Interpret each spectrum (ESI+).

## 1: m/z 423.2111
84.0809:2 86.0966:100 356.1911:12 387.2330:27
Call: No confident match or formula. Elutes at 433 s.

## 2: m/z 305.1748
83.0856:9[C6H11+] 93.0700:8[C7H9+] 105.0699:9[C8H9+] 107.0856:18[C8H11+] 109.0648:30[C7H9O+] 121.1013:8[C9H13+] 125.0962:9[C8H13O+] 131.0856:35[C10H11+] 137.0598:22[C8H9O2+] 145.1013:24[C11H13+] 149.0962:30[C10H13O+] 151.0754:16[C9H11O2+] 153.0911:9[C9H13O2+] 157.1013:9[C12H13+] 159.1170:9[C12H15+] 161.0962:10[C11H13O+] 163.0754:8[C10H11O2+] 163.1118:11[C11H15O+] 173.0962:72[C12H13O+] 187.1119:7[C13H15O+] 191.1068:15[C12H15O2+] 199.1122:7[C14H15O+] 201.1273:12[C14H17O+] 203.1068:11[C13H15O2+] 205.1223:16[C13H17O2+] 223.1323:17[C13H19O3+] 227.1432:13[C16H19O+] 229.1221:10[C15H17O2+] 245.1169:8[C15H17O3+] 245.1534:32[C16H21O2+] 247.1330:12[C15H19O3+] 259.1692:11[C17H23O2+] 263.1643:23[C16H23O3+] 269.1533:7[C18H21O2+] 287.1640:38[C18H23O3+] 305.1745:100[precursor]
Call: The ion is C18H25O4+. Estimated probability 1.00. Elutes at 435 s.

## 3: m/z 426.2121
86.0966:93 87.0999:29 107.0856:19[C8H11+] 161.0962:19[C11H13O+] 215.1070:20[C14H15O2+] 225.1279:20[C16H17O+] 229.1228:21[C15H17O2+] 243.1382:27[C16H19O2+] 253.1243:23 257.1179:19 257.1539:20[C17H21O2+] 271.1328:34 285.1486:35[C18H21O3+] 289.1438:19[C17H21O4+] 299.1278:31[C18H19O4+] 299.1642:23[C19H23O3+] 303.1587:27[C18H23O4+] 313.1435:48[C19H21O4+] 317.1385:27[C18H21O5+] 317.1753:21[C19H25O4+] 327.1591:23[C20H23O4+] 331.1541:66[C19H23O5+] 341.1383:25[C20H21O5+] 345.1327:21[C19H21O6+] 345.1697:48[C20H25O5+] 349.1647:37[C19H25O6+] 359.1487:54[C20H23O6+] 359.1879:22 363.1806:44[C20H27O6+] 373.1642:42[C21H25O6+] 373.2023:23 377.1604:64[C20H25O7+] 390.2343:26 391.1748:100[C21H27O7+] 391.2141:20 409.1868:60[C21H29O8+]
Call: The ion is C21H32NO8+. Estimated probability 1.00. Elutes at 436 s.

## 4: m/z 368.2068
101.0599:13[C5H9O2+] 157.1014:13[C12H13+] 171.1171:16[C13H15+] 173.1328:13[C13H17+] 185.1325:15[C14H17+] 187.1116:15[C13H15O+] 203.1070:14[C13H15O2+] 213.1278:17 219.1015:15[C13H15O3+] 227.1430:15[C16H19O+] 231.1023:13 231.1381:21[C15H19O2+] 245.1173:16 245.1539:19[C16H21O2+] 255.1382:18[C17H19O2+] 259.1331:20[C16H19O3+] 259.1692:23[C17H23O2+] 269.1539:14[C18H21O2+] 273.1125:18[C16H17O4+] 273.1487:38[C17H21O3+] 287.1287:14[C17H19O4+] 287.1643:44[C18H23O3+] 289.1801:13[C18H25O3+] 291.1229:32[C16H19O5+] 291.1591:22[C17H23O4+] 301.1436:23[C18H21O4+] 305.1384:32[C17H21O5+] 305.1749:49[C18H25O4+] 315.1593:37[C19H23O4+] 315.1959:14 319.1175:17 319.1546:33[C18H23O5+] 333.1331:22 333.1699:100[C19H25O5+] 351.1429:32 351.1808:77[C19H27O6+]
Call: Ion C19H30NO6+, likely [M+NH4]+ of C19H26O6; structure open. Estimated probability 0.97. Elutes at 440 s.

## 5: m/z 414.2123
119.0857:21[C9H11+] 171.1169:22[C13H15+] 173.0958:23[C12H13O+] 199.1124:21[C14H15O+] 203.1070:22[C13H15O2+] 217.1217:23[C14H17O2+] 227.1072:28[C15H15O2+] 231.1022:22 231.1380:31[C15H19O2+] 241.1225:32 245.1172:29 255.1391:21[C17H19O2+] 259.1332:50 269.1171:24[C17H17O3+] 273.1487:41[C17H21O3+] 277.1438:26[C16H21O4+] 287.1279:52[C17H19O4+] 287.1638:21[C18H23O3+] 291.1592:25[C17H23O4+] 301.1437:60[C18H21O4+] 305.1385:37[C17H21O5+] 315.1226:22[C18H19O5+] 319.1174:23[C17H19O6+] 319.1543:79[C18H23O5+] 329.1383:29[C19H21O5+] 333.1333:27[C18H21O6+] 333.1698:46[C19H25O5+] 337.1680:33 347.1492:67[C19H23O6+] 347.1861:22 351.1806:44[C19H27O6+] 361.1644:44[C20H25O6+] 361.2019:22 365.1598:85[C19H25O7+] 379.1746:100[C20H27O7+] 397.1861:36[C20H29O8+]
Call: Ion C20H32NO8+, likely [M+NH4]+ of C20H28O8; structure open. Estimated probability 0.99. Elutes at 444 s.

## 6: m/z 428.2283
119.0857:29[C9H11+] 231.1019:29[C14H15O3+] 241.1235:32 245.1172:35 255.1387:36 269.1539:30[C18H21O2+] 273.1124:35 273.1484:42 283.1331:32[C18H19O3+] 287.1280:32 287.1642:33[C18H23O3+] 297.1482:29[C19H21O3+] 301.1065:35 301.1436:58[C18H21O4+] 305.1387:30 315.1227:29[C18H19O5+] 315.1594:67[C19H23O4+] 319.1170:34 319.1541:35[C18H23O5+] 329.1385:37[C19H21O5+] 333.1328:44[C18H21O6+] 333.1700:70[C19H25O5+] 343.1543:46[C20H23O5+] 347.1853:45[C20H27O5+] 351.1437:31[C18H23O7+] 351.1807:31[C19H27O6+] 361.1270:36 361.1649:75[C20H25O6+] 365.1567:31 365.1996:29 375.1801:48[C21H27O6+] 379.1378:50 379.1760:62[C20H27O7+] 393.1519:40 393.1914:100[C21H29O7+] 411.2105:37
Call: Ion C21H34NO8+, likely [M+NH4]+ of C21H30O8; structure open. Estimated probability 0.93. Elutes at 449 s.

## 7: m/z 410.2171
109.0650:17[C7H9O+] 133.1012:19[C10H13+] 145.1012:18[C11H13+] 149.0964:20[C10H13O+] 171.1173:21[C13H15+] 172.1119:17[C12H14N+] 227.1431:22[C16H19O+] 241.1230:21 255.1376:29 269.1536:28[C18H21O2+] 273.1485:18[C17H21O3+] 283.1329:21[C18H19O3+] 287.1276:20 287.1641:25[C18H23O3+] 297.1482:36[C19H21O3+] 301.1438:24[C18H21O4+] 311.1640:19[C20H23O3+] 315.1225:22[C18H19O5+] 315.1588:54[C19H23O4+] 325.1434:21[C20H21O4+] 329.1383:17[C19H21O5+] 329.1747:46[C20H25O4+] 333.1342:19[C18H21O6+] 333.1700:25[C19H25O5+] 343.1547:40[C20H23O5+] 347.1482:18[C19H23O6+] 347.1855:43[C20H27O5+] 357.1694:42[C21H25O5+] 357.2068:18 361.1272:23 361.1648:60[C20H25O6+] 375.1422:22 375.1802:100[C21H27O6+] 375.2182:19 393.1526:29 393.1912:68[C21H29O7+]
Call: Ion C21H32NO7+, likely [M+NH4]+ of C21H28O7; structure open. Estimated probability 0.96. Elutes at 452 s.

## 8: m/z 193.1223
91.0543:13[C7H7+] 93.0700:3 105.0700:16[C8H9+] 107.0856:2 119.0856:8[C9H11+] 131.0857:6[C10H11+] 133.1012:100[C10H13+] 147.1169:18[C11H15+] 151.1118:4 175.1119:8[C12H15O+] 193.1224:21[precursor]
Call: The ion is C12H17O2+. Estimated probability 1.00. Elutes at 455 s.

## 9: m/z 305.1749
79.0544:8[C6H7+] 83.0492:8[C5H7O+] 91.0542:8[C7H7+] 93.0700:16[C7H9+] 105.0700:15[C8H9+] 107.0493:9[C7H7O+] 107.0856:21[C8H11+] 109.0650:9[C7H9O+] 119.0856:12[C9H11+] 121.0649:15[C8H9O+] 121.1013:24[C9H13+] 131.0857:100[C10H11+] 135.0805:8[C9H11O+] 145.1013:71[C11H13+] 147.0807:9[C10H11O+] 149.0963:86[C10H13O+] 157.1011:8[C12H13+] 159.1170:9[C12H15+] 163.1119:36[C11H15O+] 167.0708:7[C9H11O3+] 171.1171:10[C13H15+] 173.0965:12[C12H13O+] 185.0966:8[C13H13O+] 191.1068:32[C12H15O2+] 199.1117:8[C14H15O+] 199.1484:7[C15H19+] 203.1065:8[C13H15O2+] 205.1225:32[C13H17O2+] 223.1329:60[C13H19O3+] 227.1069:8[C15H15O2+] 227.1431:8[C16H19O+] 245.1155:10 245.1540:14[C16H21O2+] 259.1694:11[C17H23O2+] 287.1644:21[C18H23O3+] 305.1750:36[precursor]
Call: The ion is C18H25O4+. Estimated probability 1.00. Elutes at 464 s.

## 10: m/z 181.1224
79.0545:1[C6H7+] 81.0701:2[C6H9+] 91.0543:1[C7H7+] 93.0700:4[C7H9+] 95.0493:1 95.0856:4[C7H11+] 97.0648:1[C6H9O+] 105.0702:1[C8H9+] 107.0493:1[C7H7O+] 107.0856:9[C8H11+] 109.1014:1[C8H13+] 119.0857:1[C9H11+] 121.0648:2[C8H9O+] 121.1012:7[C9H13+] 123.0805:3[C8H11O+] 125.0598:2[C7H9O2+] 135.0809:1 135.1169:19[C10H15+] 137.1326:1[C10H17+] 139.0755:4[C8H11O2+] 145.1013:5[C11H13+] 149.0961:1 153.1273:1[C10H17O+] 163.1119:16[C11H15O+] 181.1224:100[precursor]
Call: Dihydroactinidiolide, C11H16O2, [M+H]+, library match (level 2). SMILES CC1(C)CCCC2(C)OC(=O)C=C12. Belongs to Organoheterocyclic compounds / Benzofurans. Elutes at 466 s.

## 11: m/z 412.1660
91.0543:5[C7H7+] 107.0492:43[C7H7O+] 200.0820:16[C11H10N3O+] 257.1173:2 261.1024:8[C17H13N2O+] 278.1292:81[C17H16N3O+] 287.1284:3 288.1133:10[C18H14N3O+] 299.1642:2 317.1384:3 317.1748:2 331.1909:2 335.1488:2 345.1702:4 359.1859:2 363.1436:3 363.1816:2 377.1580:3 377.1967:3 394.1546:3[C25H20N3O2+] 395.1642:3 412.1659:100[precursor]
Call: C25H21N3O3, [M+H]+: Coelenteramide or an isomer (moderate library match). OC(Cc1ccc(O)cc1)=Nc1ncc(-c2ccc(O)cc2)nc1Cc1ccccc1. Belongs to Benzene and substituted derivatives. Elutes at 467 s.

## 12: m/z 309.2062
83.0492:2 85.0650:3 93.0700:3 95.0856:14[C7H11+] 97.0649:22[C6H9O+] 107.0856:5[C8H11+] 109.1014:3 111.0806:4 113.0962:41[C7H13O+] 119.0857:3 121.1014:3 133.1013:3 135.0807:3 137.0962:4 145.1015:3 153.0912:6[C9H13O2+] 155.1068:100[C9H15O2+] 157.1013:3 161.0964:3 171.1170:3 175.1119:3 189.0910:3 189.1277:3 203.1075:3 209.1537:4[C13H21O2+] 210.1496:2 217.1229:3 231.1025:2 231.1381:5[C15H19O2+] 245.1533:2 249.1487:4 259.1330:2 263.1645:2 277.1450:3 291.1592:4 291.1955:3
Call: The ion is C18H29O4+. Estimated probability 1.00. Elutes at 468 s.

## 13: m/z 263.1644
81.0701:6[C6H9+] 95.0857:5[C7H11+] 99.0442:10[C5H7O2+] 105.0700:8[C8H9+] 107.0857:8[C8H11+] 119.0856:12[C9H11+] 121.0649:5[C8H9O+] 121.1013:5[C9H13+] 123.0805:5[C8H11O+] 131.0854:7[C10H11+] 133.1012:9[C10H13+] 135.0806:6[C9H11O+] 137.0964:5[C9H13O+] 143.0856:7[C11H11+] 145.1014:6[C11H13+] 147.0806:13[C10H11O+] 157.1014:11[C12H13+] 159.1169:9[C12H15+] 161.0962:14[C11H13O+] 171.1168:7[C13H15+] 175.1117:8[C12H15O+] 185.0963:7[C13H13O+] 185.1327:6[C14H17+] 189.0912:13[C12H13O2+] 189.1275:7[C13H17O+] 199.1481:5[C15H19+] 203.1071:16[C13H15O2+] 203.1431:13[C14H19O+] 207.1016:8[C12H15O3+] 217.1230:9[C14H17O2+] 217.1575:6 227.1438:5[C16H19O+] 231.1006:6 245.1170:11 245.1538:14[C16H21O2+] 263.1643:100[precursor]
Call: The ion is C16H23O3+. Estimated probability 1.00. Elutes at 470 s.

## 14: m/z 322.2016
95.0854:5[C7H11+] 107.0494:7[C7H7O+] 107.0856:5[C8H11+] 110.0605:6 119.0858:6[C9H11+] 121.1014:4[C9H13+] 133.1015:5[C10H13+] 134.0966:11 135.0441:11[C8H7O2+] 145.1013:5[C11H13+] 159.1170:5[C12H15+] 162.0914:27[C10H12NO+] 168.0658:85[C8H10NO3+] 175.0762:4[C11H11O2+] 180.1022:16[C10H14NO2+] 185.1326:4[C14H17+] 194.1177:89[C11H16NO2+] 199.0961:5[C10H15O4+] 199.1696:8[C12H23O2+] 222.1128:100[C12H16NO3+] 227.1427:7[C16H19O+] 231.1387:8[C15H19O2+] 240.1233:28[C12H18NO4+] 241.1576:6 245.1548:7[C16H21O2+] 250.1442:47[C14H20NO3+] 259.1350:5 259.1698:10[C17H23O2+] 269.1540:9[C18H21O2+] 287.1287:5 287.1642:31[C18H23O3+] 290.1409:5 304.1602:4 305.1387:11 305.1753:35[C18H25O4+] 322.2023:30[precursor]
Call: The ion is C18H28NO4+. Estimated probability 0.99. Elutes at 472 s.

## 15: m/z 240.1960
81.0701:22[C6H9+] 91.0542:14[C7H7+] 93.0700:22[C7H9+] 95.0858:33[C7H11+] 97.1012:13[C7H13+] 100.1122:42 105.0698:14[C8H9+] 107.0854:25[C8H11+] 109.1014:22[C8H13+] 119.0855:18[C9H11+] 120.0890:13 121.1014:28[C9H13+] 131.0856:100[C10H11+] 134.1047:19 135.1169:23[C10H15+] 145.1014:56[C11H13+] 148.0841:14 148.1116:43 149.0962:35 162.0996:23 163.1116:24[C11H15O+] 165.0911:17 167.1545:14 177.1643:14[C13H21+] 180.1101:17 184.0971:59 190.0944:13 191.1064:16 194.1901:34[C13H24N+] 205.1222:29 208.1049:18 222.1192:14 222.1488:42 222.1851:14[C14H24NO+] 223.1337:52 240.1959:78[precursor]
Call: The ion is C14H26NO2+. Estimated probability 0.95. Elutes at 477 s.

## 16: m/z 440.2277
93.0700:36[C7H9+] 101.0598:35[C5H9O2+] 105.0698:29[C8H9+] 107.0855:37[C8H11+] 109.0650:36[C7H9O+] 119.0855:35[C9H11+] 121.1013:30[C9H13+] 123.0803:32[C8H11O+] 133.1013:47[C10H13+] 151.1119:44[C10H15O+] 161.0964:30[C11H13O+] 173.0958:29[C12H13O+] 215.1071:29[C14H15O2+] 243.1396:31 253.1235:35 257.1544:32[C17H21O2+] 267.1376:39 285.1483:51 295.1328:29[C19H19O3+] 299.1639:40[C19H23O3+] 313.1435:60[C19H21O4+] 327.1590:60[C20H23O4+] 331.1541:42[C19H23O5+] 345.1697:81[C20H25O5+] 355.1535:31[C21H23O5+] 359.1851:36[C21H27O5+] 362.2332:29[C21H32NO4+] 363.1808:41[C20H27O6+] 373.1646:77[C21H25O6+] 377.1980:45 387.1766:39 387.2236:29 391.1779:99 405.1899:100[C22H29O7+] 422.2531:96 423.2060:50
Call: The ion is C22H34NO8+. Estimated probability 1.00. Elutes at 479 s.

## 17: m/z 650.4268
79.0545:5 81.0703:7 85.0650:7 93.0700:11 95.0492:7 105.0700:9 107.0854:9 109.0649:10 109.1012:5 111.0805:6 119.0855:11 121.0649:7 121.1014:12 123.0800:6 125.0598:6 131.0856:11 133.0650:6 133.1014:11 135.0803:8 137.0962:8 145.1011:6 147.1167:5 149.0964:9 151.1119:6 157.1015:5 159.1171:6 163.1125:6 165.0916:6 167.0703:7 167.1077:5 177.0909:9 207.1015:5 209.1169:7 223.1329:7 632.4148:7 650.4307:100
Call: Unassigned. Elutes at 480 s.

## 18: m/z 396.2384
83.0493:92[C5H7O+] 95.0494:26[C6H7O+] 95.0855:35[C7H11+] 107.0858:41[C8H11+] 119.0857:28[C9H11+] 121.1012:39[C9H13+] 133.1015:27[C10H13+] 135.0805:30[C9H11O+] 145.1013:30[C11H13+] 159.1171:37[C12H15+] 165.0912:39[C10H13O2+] 171.1169:27[C13H15+] 187.1119:27[C13H15O+] 241.1224:32 255.1386:28 269.1179:26 269.1534:26[C18H21O2+] 273.1489:28 283.1328:37[C18H19O3+] 287.1284:34 287.1640:30[C18H23O3+] 301.1438:65[C18H21O4+] 301.1798:34[C19H25O3+] 315.1590:41[C19H23O4+] 315.1955:43[C20H27O3+] 319.1538:49[C18H23O5+] 329.1384:47 329.1751:36[C20H25O4+] 333.1697:55[C19H25O5+] 343.1532:28 343.1911:36[C21H27O4+] 347.1489:77 361.1637:79 361.2018:100[C21H29O5+] 379.1748:95 379.2134:40
Call: Ion C21H34NO6+, likely [M+NH4]+ of C21H30O6; structure open. Estimated probability 0.97. Elutes at 482 s.

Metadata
Source given for the study: Ocean Environmental Samples
MS platform: Q Exactive
Sample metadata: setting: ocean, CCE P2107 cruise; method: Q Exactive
Project: 220420 CCEP2107JA EnvMetabOrbi
